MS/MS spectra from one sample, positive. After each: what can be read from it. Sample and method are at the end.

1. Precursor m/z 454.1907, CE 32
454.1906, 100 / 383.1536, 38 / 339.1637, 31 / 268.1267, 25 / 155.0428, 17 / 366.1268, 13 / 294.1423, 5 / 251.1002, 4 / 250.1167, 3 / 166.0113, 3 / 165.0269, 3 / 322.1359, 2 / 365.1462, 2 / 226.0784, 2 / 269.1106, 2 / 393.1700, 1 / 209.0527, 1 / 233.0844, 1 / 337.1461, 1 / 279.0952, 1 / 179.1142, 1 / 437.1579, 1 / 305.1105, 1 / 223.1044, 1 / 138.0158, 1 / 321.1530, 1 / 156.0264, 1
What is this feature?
Ion C17H29N5NaO8+, likely [M+Na]+ of C17H29N5O8; structure open. Confidence 1.00. Eluted at 4.6 min.
Fragment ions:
155.0428 C4H8N2NaO3+
165.0269 C5H6N2NaO3+
166.0113 C5H5NNaO4+
250.1167 C10H17N3NaO3+
251.1002 C10H16N2NaO4+
268.1267 C10H19N3NaO4+
269.1106 C10H18N2NaO5+
294.1423 C12H21N3NaO4+
322.1359 C10H20N5O7+
339.1637 C13H24N4NaO5+
365.1462 C16H21N4O6+
366.1268 C14H21N3NaO7+
383.1536 C14H24N4NaO7+
454.1906 C17H29N5NaO8+ (precursor)

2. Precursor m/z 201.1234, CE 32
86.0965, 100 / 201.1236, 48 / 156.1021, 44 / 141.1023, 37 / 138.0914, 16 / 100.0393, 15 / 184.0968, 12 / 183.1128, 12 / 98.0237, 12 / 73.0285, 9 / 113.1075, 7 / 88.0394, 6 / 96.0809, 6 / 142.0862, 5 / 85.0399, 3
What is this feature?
The ion is C9H17N2O3+. Confidence 0.98. Eluted at 4.6 min.
Fragment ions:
73.0285 C3H5O2+
86.0965 C5H12N+
88.0394 C3H6NO2+
96.0809 C6H10N+
98.0237 C4H4NO2+
100.0393 C4H6NO2+
113.1075 C6H13N2+
138.0914 C8H12NO+
141.1023 C7H13N2O+
142.0862 C7H12NO2+
156.1021 C8H14NO2+
183.1128 C9H15N2O2+
184.0968 C9H14NO3+
201.1236 C9H17N2O3+ (precursor)

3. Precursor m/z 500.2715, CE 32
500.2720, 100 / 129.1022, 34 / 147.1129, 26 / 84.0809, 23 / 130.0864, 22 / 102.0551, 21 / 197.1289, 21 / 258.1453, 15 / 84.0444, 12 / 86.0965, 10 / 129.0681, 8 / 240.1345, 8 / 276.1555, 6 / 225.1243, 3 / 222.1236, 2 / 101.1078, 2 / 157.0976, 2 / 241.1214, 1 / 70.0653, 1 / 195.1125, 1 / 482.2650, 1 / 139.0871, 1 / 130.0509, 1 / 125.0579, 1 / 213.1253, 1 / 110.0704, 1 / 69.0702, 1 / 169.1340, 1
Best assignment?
Ion C22H38N5O8+, likely [M+H]+ of C22H37N5O8; structure open. Confidence 0.98. Eluted at 4.6 min.
Fragment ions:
84.0444 C4H6NO+
84.0809 C5H10N+
86.0965 C5H12N+
101.1078 C5H13N2+
102.0551 C4H8NO2+
129.1022 C6H13N2O+
130.0864 C6H12NO2+
147.1129 C6H15N2O2+
157.0976 C7H13N2O2+
197.1289 C10H17N2O2+
222.1236 C11H16N3O2+
225.1243 C11H17N2O3+
240.1345 C11H18N3O3+
258.1453 C11H20N3O4+
276.1555 C11H22N3O5+
500.2720 C22H38N5O8+ (precursor)

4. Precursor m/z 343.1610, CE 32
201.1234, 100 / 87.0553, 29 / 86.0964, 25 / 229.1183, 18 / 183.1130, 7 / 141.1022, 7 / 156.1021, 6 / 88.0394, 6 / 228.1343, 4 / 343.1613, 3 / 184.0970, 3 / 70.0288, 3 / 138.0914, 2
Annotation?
Ion formula probably C14H23N4O6+. Confidence 0.81. Eluted at 4.6 min.
Fragment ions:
86.0964 C5H12N+
87.0553 C3H7N2O+
88.0394 C3H6NO2+
141.1022 C7H13N2O+
156.1021 C8H14NO2+
183.1130 C9H15N2O2+
201.1234 C9H17N2O3+
228.1343 C10H18N3O3+
229.1183 C10H17N2O4+
343.1613 C14H23N4O6+ (precursor)

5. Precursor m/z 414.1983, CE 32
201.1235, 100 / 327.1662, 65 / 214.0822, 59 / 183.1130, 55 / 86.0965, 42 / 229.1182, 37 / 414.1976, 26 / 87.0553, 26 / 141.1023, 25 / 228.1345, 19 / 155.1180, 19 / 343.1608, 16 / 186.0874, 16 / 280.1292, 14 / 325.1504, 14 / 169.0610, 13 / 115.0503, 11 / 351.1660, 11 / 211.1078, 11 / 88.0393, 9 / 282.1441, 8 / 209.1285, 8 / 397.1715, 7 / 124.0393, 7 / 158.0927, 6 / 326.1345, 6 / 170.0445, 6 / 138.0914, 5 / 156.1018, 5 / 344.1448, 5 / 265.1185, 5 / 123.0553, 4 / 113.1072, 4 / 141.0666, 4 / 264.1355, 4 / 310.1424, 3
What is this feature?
The ion is C17H28N5O7+. Confidence 0.95. Eluted at 4.6 min.
Fragment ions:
86.0965 C5H12N+
87.0553 C3H7N2O+
88.0393 C3H6NO2+
113.1072 C6H13N2+
115.0503 C4H7N2O2+
123.0553 C6H7N2O+
124.0393 C6H6NO2+
138.0914 C8H12NO+
141.1023 C7H13N2O+
155.1180 C8H15N2O+
156.1018 C8H14NO2+
158.0927 C6H12N3O2+
169.0610 C7H9N2O3+
170.0445 C7H8NO4+
183.1130 C9H15N2O2+
186.0874 C7H12N3O3+
201.1235 C9H17N2O3+
209.1285 C11H17N2O2+
211.1078 C10H15N2O3+
214.0822 C8H12N3O4+
228.1345 C10H18N3O3+
229.1182 C10H17N2O4+
265.1185 C13H17N2O4+
280.1292 C13H18N3O4+
282.1441 C13H20N3O4+
325.1504 C14H21N4O5+
326.1345 C14H20N3O6+
327.1662 C14H23N4O5+
343.1608 C14H23N4O6+
344.1448 C14H22N3O7+
351.1660 C16H23N4O5+
397.1715 C17H25N4O7+
414.1976 C17H28N5O7+ (precursor)

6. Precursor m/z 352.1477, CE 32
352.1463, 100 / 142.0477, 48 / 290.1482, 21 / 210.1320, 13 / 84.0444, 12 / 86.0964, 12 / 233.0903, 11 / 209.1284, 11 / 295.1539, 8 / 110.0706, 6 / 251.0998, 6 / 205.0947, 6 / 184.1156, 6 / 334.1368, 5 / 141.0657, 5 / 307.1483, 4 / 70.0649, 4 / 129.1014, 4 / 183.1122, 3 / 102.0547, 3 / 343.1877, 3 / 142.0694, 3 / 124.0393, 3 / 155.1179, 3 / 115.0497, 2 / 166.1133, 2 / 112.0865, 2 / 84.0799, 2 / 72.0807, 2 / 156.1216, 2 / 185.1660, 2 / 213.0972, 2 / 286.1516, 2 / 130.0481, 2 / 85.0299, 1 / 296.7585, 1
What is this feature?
The ion is C14H23N3NaO6+. This ion alone may not settle the call. Confidence 0.97. Eluted at 4.6 min.
Fragment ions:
70.0649 C4H8N+
84.0444 C4H6NO+
84.0799 C5H10N+
86.0964 C5H12N+
102.0547 C4H8NO2+
110.0706 C5H8N3+
112.0865 C5H10N3+
115.0497 C4H7N2O2+
124.0393 C6H6NO2+
129.1014 C6H13N2O+
141.0657 C6H9N2O2+
142.0477 C4H9NNaO3+
155.1179 C8H15N2O+
183.1122 C9H15N2O2+
205.0947 C9H14N2NaO2+
209.1284 C11H17N2O2+
233.0903 C10H14N2NaO3+
251.0998 C10H16N2NaO4+
290.1482 C13H21N3NaO3+
295.1539 C14H21N3O4+•
334.1368 C14H21N3NaO5+
352.1463 C14H23N3NaO6+ (precursor)

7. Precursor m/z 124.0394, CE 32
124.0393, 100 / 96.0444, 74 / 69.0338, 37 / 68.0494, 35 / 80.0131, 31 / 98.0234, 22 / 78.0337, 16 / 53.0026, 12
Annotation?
The ion is C6H6NO2+. Possibly formed in the source. Confidence 1.00. Eluted at 4.6 min.
Fragment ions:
53.0026 C3HO+
68.0494 C4H6N+
69.0338 C4H5O+
78.0337 C5H4N+
80.0131 C4H2NO+
96.0444 C5H6NO+
98.0234 C4H4NO2+
124.0393 C6H6NO2+ (precursor)

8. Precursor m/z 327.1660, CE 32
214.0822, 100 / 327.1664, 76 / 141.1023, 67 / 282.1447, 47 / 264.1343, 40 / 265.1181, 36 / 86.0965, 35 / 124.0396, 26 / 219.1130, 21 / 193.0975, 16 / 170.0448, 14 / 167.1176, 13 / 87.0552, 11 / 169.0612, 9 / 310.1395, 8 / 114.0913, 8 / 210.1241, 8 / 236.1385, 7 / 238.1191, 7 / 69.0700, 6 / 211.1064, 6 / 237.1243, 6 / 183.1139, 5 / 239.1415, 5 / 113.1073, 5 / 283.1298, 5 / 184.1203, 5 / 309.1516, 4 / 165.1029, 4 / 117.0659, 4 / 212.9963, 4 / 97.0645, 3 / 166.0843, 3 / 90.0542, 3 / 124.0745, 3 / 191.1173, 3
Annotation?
The ion is C14H23N4O5+. Confidence 0.99. Eluted at 4.6 min.
Fragment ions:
69.0700 C5H9+
86.0965 C5H12N+
87.0552 C3H7N2O+
113.1073 C6H13N2+
114.0913 C6H12NO+
124.0396 C6H6NO2+
141.1023 C7H13N2O+
167.1176 C9H15N2O+
169.0612 C7H9N2O3+
170.0448 C7H8NO4+
183.1139 C9H15N2O2+
193.0975 C10H13N2O2+
210.1241 C10H16N3O2+
214.0822 C8H12N3O4+
219.1130 C12H15N2O2+
237.1243 C12H17N2O3+
238.1191 C11H16N3O3+
264.1343 C13H18N3O3+
265.1181 C13H17N2O4+
282.1447 C13H20N3O4+
283.1298 C13H19N2O5+
310.1395 C14H20N3O5+
327.1664 C14H23N4O5+ (precursor)

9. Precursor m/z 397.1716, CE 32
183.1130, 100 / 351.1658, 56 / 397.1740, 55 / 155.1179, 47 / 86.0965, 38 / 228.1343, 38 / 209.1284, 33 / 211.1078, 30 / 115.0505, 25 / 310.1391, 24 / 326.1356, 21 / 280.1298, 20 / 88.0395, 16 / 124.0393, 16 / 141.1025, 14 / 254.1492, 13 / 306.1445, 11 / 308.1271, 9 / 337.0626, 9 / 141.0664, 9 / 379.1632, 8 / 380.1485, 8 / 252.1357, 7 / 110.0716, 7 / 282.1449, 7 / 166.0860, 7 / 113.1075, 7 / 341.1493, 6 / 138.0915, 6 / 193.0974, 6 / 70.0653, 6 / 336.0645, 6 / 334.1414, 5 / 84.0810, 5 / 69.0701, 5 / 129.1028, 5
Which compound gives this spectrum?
Ion formula probably C17H25N4O7+. Confidence 0.76. Eluted at 4.6 min.
Fragment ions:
69.0701 C5H9+
70.0653 C4H8N+
84.0810 C5H10N+
86.0965 C5H12N+
88.0395 C3H6NO2+
110.0716 C5H8N3+
113.1075 C6H13N2+
115.0505 C4H7N2O2+
124.0393 C6H6NO2+
129.1028 C6H13N2O+
138.0915 C8H12NO+
141.0664 C6H9N2O2+
141.1025 C7H13N2O+
155.1179 C8H15N2O+
166.0860 C9H12NO2+
183.1130 C9H15N2O2+
193.0974 C10H13N2O2+
209.1284 C11H17N2O2+
211.1078 C10H15N2O3+
228.1343 C10H18N3O3+
254.1492 C12H20N3O3+
280.1298 C13H18N3O4+
282.1449 C13H20N3O4+
306.1445 C15H20N3O4+
310.1391 C14H20N3O5+
326.1356 C14H20N3O6+
351.1658 C16H23N4O5+
397.1740 C17H25N4O7+ (precursor)

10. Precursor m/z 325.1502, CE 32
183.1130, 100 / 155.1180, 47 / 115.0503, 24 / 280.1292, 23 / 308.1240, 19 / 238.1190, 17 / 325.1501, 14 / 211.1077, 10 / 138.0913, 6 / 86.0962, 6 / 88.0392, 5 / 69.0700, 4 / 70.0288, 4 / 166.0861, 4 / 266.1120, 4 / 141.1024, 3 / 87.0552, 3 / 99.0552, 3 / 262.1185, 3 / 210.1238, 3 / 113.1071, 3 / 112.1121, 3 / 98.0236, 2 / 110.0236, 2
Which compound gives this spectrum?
The ion is C14H21N4O5+. Confidence 0.94. Eluted at 4.6 min.
Fragment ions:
69.0700 C5H9+
86.0962 C5H12N+
88.0392 C3H6NO2+
115.0503 C4H7N2O2+
138.0913 C8H12NO+
155.1180 C8H15N2O+
183.1130 C9H15N2O2+
211.1077 C10H15N2O3+
238.1190 C11H16N3O3+
280.1292 C13H18N3O4+
308.1240 C14H18N3O5+
325.1501 C14H21N4O5+ (precursor)

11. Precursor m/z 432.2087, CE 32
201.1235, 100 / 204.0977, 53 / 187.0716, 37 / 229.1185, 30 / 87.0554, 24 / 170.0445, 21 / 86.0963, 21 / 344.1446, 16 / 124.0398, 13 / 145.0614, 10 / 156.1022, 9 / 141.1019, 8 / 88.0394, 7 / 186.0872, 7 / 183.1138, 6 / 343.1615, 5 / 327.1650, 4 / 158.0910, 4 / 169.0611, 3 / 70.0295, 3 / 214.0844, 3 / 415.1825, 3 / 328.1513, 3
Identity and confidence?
Ion C17H30N5O8+, likely [M+H]+ of C17H29N5O8; structure open. Confidence 1.00. Eluted at 4.6 min.
Fragment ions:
86.0963 C5H12N+
87.0554 C3H7N2O+
88.0394 C3H6NO2+
124.0398 C6H6NO2+
141.1019 C7H13N2O+
145.0614 C5H9N2O3+
156.1022 C8H14NO2+
170.0445 C7H8NO4+
183.1138 C9H15N2O2+
186.0872 C7H12N3O3+
187.0716 C7H11N2O4+
201.1235 C9H17N2O3+
204.0977 C7H14N3O4+
229.1185 C10H17N2O4+
343.1615 C14H23N4O6+
344.1446 C14H22N3O7+

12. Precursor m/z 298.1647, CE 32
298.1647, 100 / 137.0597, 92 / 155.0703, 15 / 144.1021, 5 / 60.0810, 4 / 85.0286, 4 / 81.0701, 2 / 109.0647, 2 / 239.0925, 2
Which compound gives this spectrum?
The ion is C15H24NO5+. Confidence 0.99. Eluted at 4.6 min.
Fragment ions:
60.0810 C3H10N+
85.0286 C4H5O2+
137.0597 C8H9O2+
144.1021 C7H14NO2+
155.0703 C8H11O3+
298.1647 C15H24NO5+ (precursor)

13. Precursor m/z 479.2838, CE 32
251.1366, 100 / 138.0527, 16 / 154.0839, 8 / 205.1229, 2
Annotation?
The ion is C22H40N4NaO6+. Confidence 0.97. Eluted at 4.6 min.
Fragment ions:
138.0527 C5H9NNaO2+
154.0839 C6H13NNaO2+
251.1366 C11H20N2NaO3+

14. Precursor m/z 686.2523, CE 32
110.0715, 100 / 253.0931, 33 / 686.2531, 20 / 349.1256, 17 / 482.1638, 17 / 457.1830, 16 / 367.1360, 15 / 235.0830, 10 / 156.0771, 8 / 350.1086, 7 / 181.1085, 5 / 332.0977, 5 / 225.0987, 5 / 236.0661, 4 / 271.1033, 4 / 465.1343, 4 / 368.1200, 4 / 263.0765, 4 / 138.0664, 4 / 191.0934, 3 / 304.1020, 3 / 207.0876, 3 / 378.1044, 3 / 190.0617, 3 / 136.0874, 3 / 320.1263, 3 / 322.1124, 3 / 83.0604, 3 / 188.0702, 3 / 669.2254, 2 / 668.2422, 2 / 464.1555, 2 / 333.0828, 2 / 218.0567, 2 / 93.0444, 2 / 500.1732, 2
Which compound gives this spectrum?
Ion C29H36N9O11+, likely [M+H]+ of C29H35N9O11; structure open. Confidence 0.99. Eluted at 4.6 min.
Structure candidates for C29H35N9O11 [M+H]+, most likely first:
NC(=O)CC(N)C(=O)NC(CC(=O)O)C(=O)NC(Cc1cnc[nH]1)C(=O)NC(CC(=O)O)C(=O)NC(Cc1c[nH]c2ccccc12)C(=O)O (in silico): 0.11
other: 0.89
Fragment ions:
110.0715 C5H8N3+
156.0771 C6H10N3O2+
181.1085 C8H13N4O+
225.0987 C9H13N4O3+
235.0830 C10H11N4O3+
236.0661 C10H10N3O4+
253.0931 C10H13N4O4+
332.0977 C13H18NO9+
465.1343 C13H21N8O11+
482.1638 C18H24N7O9+
686.2531 C29H36N9O11+ (precursor)

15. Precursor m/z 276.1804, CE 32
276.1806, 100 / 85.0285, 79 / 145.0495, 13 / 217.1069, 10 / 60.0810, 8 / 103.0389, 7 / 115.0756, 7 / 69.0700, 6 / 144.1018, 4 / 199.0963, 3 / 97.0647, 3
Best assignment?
Level 3: CAR 6:0;O | C13H25NO5 | [M+H]+. Eluted at 4.7 min.
Fragment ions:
60.0810 C3H10N+
69.0700 C5H9+
85.0285 C4H5O2+
103.0389 C4H7O3+
115.0756 C6H11O2+
144.1018 C7H14NO2+
145.0495 C6H9O4+
199.0963 C10H15O4+
217.1069 C10H17O5+
276.1806 C13H26NO5+ (precursor)

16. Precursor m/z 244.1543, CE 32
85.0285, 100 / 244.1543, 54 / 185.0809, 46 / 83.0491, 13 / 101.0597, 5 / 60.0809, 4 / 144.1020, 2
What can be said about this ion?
CAR 5:1, C12H22NO4, [M]+ (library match). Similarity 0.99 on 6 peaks. Eluted at 4.7 min.
Fragment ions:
60.0809 C3H10N+
83.0491 C5H7O+
85.0285 C4H5O2+
101.0597 C5H9O2+
144.1020 C7H14NO2+
185.0809 C9H13O4+
244.1543 C12H22NO4+ (precursor)

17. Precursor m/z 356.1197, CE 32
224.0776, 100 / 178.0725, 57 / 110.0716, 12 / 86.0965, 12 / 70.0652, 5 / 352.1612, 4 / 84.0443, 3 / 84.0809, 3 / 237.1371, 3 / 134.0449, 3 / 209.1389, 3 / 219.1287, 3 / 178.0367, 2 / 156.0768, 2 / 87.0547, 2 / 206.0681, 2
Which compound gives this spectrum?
Ion C13H18N5O7+, likely [M+H]+ of C13H17N5O7; structure open. Confidence 0.94. Eluted at 4.7 min.
Structure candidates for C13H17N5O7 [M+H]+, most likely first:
CC(Nc1nc(O)c2ncn(C3OC(CO)C(O)C3O)c2n1)C(=O)O: 0.32
CC(C(=O)O)C12N=CN(C3OC(CO)C(O)C3O)C1=NC(=N)NC2=O: 0.04
other: 0.64
Fragment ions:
70.0652 C4H8N+
86.0965 C5H12N+
110.0716 C5H8N3+
178.0725 C7H8N5O+
224.0776 C8H10N5O3+

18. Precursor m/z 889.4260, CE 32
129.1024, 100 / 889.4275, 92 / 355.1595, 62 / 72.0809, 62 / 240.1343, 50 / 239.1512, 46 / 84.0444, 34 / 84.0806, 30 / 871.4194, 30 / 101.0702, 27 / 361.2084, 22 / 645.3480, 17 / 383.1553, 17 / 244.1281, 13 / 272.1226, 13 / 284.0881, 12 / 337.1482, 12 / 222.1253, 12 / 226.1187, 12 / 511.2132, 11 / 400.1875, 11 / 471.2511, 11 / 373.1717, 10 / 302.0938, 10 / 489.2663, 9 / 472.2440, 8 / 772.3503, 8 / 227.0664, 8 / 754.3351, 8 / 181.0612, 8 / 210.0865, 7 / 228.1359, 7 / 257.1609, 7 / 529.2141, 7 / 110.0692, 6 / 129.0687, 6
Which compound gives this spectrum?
Ion C36H61N10O16+, likely [M+H]+ of C36H60N10O16; structure open. Confidence 0.98. Eluted at 4.7 min.
Fragment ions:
72.0809 C4H10N+
84.0444 C4H6NO+
84.0806 C5H10N+
101.0702 C4H9N2O+
129.1024 C6H13N2O+
181.0612 C8H9N2O3+
222.1253 C13H18O3+•
226.1187 C10H16N3O3+
227.0664 C9H11N2O5+
239.1512 C11H19N4O2+
240.1343 C11H18N3O3+
244.1281 C8H16N6O3+•
257.1609 C11H21N4O3+
284.0881 C11H14N3O6+
361.2084 C15H29N4O6+
472.2440 C25H34N3O6+
511.2132 C20H35N2O13+
871.4194 C36H59N10O15+
889.4275 C36H61N10O16+ (precursor)

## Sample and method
Organism: Homo sapiens
Acquired on: Thermo Q Exactive HF-X Orbitrap
Clinical group: low semen quality
Material: seminal plasma
Birth outcome: Not-live birth
This injection: seminal quality: LSQ
Study: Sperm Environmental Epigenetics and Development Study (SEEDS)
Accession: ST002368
